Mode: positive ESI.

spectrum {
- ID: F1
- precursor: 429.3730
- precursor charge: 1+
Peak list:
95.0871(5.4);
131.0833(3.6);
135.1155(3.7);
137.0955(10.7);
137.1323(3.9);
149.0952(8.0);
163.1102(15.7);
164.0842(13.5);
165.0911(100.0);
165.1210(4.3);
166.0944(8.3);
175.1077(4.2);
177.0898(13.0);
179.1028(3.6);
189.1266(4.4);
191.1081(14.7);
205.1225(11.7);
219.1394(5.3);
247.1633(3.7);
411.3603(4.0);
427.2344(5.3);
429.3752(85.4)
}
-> Composition C29H49O2+; not identified further. Retention time: 13.6 min.
Peak assignments: 137.0955: C9H13O+; 149.0952: C10H13O+; 165.0911: C10H13O2+; 189.1266: C13H17O+; 205.1225: C13H17O2+; 429.3752: C29H49O2+ precursor

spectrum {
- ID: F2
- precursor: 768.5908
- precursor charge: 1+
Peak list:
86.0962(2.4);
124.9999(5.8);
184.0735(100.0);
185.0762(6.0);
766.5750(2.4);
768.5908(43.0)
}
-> [M+H]+ of PC O-36:4, C44H82NO7P (rule-based lipid annotation). Only the total of carbons and double bonds is known. Retention time: 13.3 min.
Peak assignments: 124.9999: C2H6O4P+; 184.0735: C5H15NO4P+; 768.5908: C44H83NO7P+ precursor

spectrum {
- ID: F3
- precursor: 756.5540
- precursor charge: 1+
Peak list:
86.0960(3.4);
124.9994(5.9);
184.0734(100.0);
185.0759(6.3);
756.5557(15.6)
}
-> Fragments are those of a phosphatidylcholine. Mass fits PC 34:3, C42H78NO8P, as [M+H]+. Retention time: 13.7 min.
Peak assignments: 124.9994: C2H6O4P+; 184.0734: C5H15NO4P+; 756.5557: C42H79NO8P+ precursor

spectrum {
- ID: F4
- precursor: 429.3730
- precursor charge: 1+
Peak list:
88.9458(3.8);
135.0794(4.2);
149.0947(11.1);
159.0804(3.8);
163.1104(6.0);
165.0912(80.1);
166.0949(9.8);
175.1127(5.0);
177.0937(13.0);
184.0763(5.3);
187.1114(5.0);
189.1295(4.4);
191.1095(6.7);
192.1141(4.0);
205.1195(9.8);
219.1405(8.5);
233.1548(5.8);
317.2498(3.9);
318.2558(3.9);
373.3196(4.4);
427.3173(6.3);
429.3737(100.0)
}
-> Composition C29H49O2+; not identified further. Retention time: 13.6 min.
Peak assignments: 159.0804: C11H11O+; 165.0912: C10H13O2+; 175.1127: C12H15O+; 187.1114: C13H15O+; 429.3737: C29H49O2+ precursor

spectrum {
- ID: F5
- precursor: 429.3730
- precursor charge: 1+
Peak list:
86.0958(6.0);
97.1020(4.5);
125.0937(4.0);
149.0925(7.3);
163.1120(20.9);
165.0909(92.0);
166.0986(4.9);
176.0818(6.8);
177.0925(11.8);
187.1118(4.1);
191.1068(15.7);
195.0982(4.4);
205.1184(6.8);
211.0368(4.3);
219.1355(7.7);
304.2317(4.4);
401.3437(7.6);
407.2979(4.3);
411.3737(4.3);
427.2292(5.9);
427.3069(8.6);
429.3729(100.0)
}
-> Composition C29H49O2+; not identified further. Retention time: 13.6 min.
Peak assignments: 97.1020: C7H13+; 163.1120: C11H15O+; 165.0909: C10H13O2+; 187.1118: C13H15O+; 191.1068: C12H15O2+; 429.3729: C29H49O2+ precursor

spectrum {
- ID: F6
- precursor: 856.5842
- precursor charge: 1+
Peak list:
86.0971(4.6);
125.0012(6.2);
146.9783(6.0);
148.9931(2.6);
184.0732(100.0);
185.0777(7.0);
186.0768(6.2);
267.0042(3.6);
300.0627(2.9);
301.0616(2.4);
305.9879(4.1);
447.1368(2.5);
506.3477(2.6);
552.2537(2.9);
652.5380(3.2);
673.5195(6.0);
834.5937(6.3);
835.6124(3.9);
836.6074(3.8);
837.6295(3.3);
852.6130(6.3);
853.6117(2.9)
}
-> Ion C50H83NO8P+, likely [M+H]+ of C50H82NO8P; structure open. Likely class: Glycerophospholipids. Retention time: 13.6 min.
Peak assignments: 86.0971: C5H12N+; 184.0732: C5H15NO4P+; 673.5195: C45H69O4+

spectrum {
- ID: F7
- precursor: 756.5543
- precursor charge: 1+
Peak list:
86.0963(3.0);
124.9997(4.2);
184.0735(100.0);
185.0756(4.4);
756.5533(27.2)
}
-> [M+H]+ of PC 34:3, C42H78NO8P (rule-based lipid annotation). Retention time: 13.7 min.
Peak assignments: 124.9997: C2H6O4P+; 184.0735: C5H15NO4P+; 756.5533: C42H79NO8P+ precursor

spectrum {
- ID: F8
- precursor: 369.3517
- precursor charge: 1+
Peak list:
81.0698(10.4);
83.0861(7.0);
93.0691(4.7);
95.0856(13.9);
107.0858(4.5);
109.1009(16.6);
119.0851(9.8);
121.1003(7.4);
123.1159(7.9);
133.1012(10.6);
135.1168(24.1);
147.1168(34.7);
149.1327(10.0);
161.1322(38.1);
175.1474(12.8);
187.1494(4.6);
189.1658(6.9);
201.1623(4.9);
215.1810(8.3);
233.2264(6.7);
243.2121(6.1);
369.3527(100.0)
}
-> Composition C27H45+; not identified further. Likely class: Steroids and steroid derivatives. Retention time: 13.4 min.
Peak assignments: 81.0698: C6H9+; 83.0861: C6H11+; 93.0691: C7H9+; 95.0856: C7H11+; 107.0858: C8H11+; 109.1009: C8H13+; 119.0851: C9H11+; 121.1003: C9H13+; 123.1159: C9H15+; 133.1012: C10H13+; 135.1168: C10H15+; 147.1168: C11H15+; 149.1327: C11H17+; 161.1322: C12H17+; 175.1474: C13H19+; 233.2264: C17H29+; 369.3527: C27H45+ precursor

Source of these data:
Sample origin: Homo sapiens
Mass spectrometer: maXis 4G
Preparation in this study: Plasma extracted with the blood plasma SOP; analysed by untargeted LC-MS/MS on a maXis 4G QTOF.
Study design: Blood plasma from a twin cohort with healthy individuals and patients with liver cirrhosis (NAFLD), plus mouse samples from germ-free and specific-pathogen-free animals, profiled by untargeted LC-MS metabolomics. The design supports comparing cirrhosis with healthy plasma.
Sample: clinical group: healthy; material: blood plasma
Dataset: Nobel twin study blood plasma
Accession: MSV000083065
